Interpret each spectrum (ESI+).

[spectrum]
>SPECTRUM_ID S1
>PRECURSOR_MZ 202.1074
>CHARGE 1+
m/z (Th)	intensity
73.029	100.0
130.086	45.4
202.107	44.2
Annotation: Main product ions: 130.086 C6H12NO2+, 73.029 C3H5O2+. Ion formula C9H16NO4+; adduct and structure open. It comes off at 717 s.

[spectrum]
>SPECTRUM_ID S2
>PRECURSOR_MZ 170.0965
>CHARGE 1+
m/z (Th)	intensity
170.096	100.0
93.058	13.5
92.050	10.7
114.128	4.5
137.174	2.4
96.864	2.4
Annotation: Ion formula C12H12N+; adduct and structure open. It comes off at 734 s.

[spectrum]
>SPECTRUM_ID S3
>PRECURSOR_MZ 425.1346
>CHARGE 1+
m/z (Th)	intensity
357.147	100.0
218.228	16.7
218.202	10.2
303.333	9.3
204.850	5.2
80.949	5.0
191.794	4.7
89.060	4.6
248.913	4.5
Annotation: No annotation. It comes off at 715 s.

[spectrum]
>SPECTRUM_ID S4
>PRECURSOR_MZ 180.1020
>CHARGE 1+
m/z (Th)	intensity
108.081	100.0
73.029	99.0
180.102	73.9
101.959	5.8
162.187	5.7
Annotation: Fragments: 108.081 C7H10N+, 73.029 C3H5O2+. Ion C10H14NO2+, likely [M+H]+ of C10H13NO2; structure open. It comes off at 720 s.

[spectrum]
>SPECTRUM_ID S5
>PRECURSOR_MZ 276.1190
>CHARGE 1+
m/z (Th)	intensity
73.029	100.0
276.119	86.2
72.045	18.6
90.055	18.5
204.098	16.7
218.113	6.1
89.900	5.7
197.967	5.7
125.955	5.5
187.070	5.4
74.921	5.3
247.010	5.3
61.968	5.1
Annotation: Main product ions: 204.098 C7H14N3O4+, 90.055 C3H8NO2+, 73.029 C3H5O2+, 72.045 C3H6NO+. Ion formula C10H18N3O6+; adduct and structure open. It comes off at 733 s.

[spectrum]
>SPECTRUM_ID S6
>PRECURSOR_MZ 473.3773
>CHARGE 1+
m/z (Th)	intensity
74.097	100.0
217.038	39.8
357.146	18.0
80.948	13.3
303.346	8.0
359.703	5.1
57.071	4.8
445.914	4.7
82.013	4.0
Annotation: Unknown. It comes off at 695 s.

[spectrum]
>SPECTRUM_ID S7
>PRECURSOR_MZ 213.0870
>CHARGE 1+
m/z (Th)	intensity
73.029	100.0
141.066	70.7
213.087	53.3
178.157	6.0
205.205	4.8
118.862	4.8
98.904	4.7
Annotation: Main product ions: 141.066 C6H9N2O2+, 73.029 C3H5O2+. Ion formula C9H13N2O4+; adduct and structure open. It comes off at 734 s.

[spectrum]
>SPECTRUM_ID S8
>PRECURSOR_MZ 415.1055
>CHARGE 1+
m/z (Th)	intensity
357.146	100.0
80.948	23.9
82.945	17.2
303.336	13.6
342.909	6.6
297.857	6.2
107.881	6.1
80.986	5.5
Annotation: Unassigned. It comes off at 709 s.

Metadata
Source given for the study: environmental samples
Mass spectrometer: Q Exactive
Study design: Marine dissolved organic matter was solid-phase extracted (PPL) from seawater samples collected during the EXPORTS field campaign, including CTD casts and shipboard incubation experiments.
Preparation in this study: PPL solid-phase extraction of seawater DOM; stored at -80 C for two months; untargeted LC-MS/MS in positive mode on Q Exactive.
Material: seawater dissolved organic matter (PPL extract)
Setting: shipboard incubation experiment
Method: LC-MS/MS positive mode, Q Exactive
Project: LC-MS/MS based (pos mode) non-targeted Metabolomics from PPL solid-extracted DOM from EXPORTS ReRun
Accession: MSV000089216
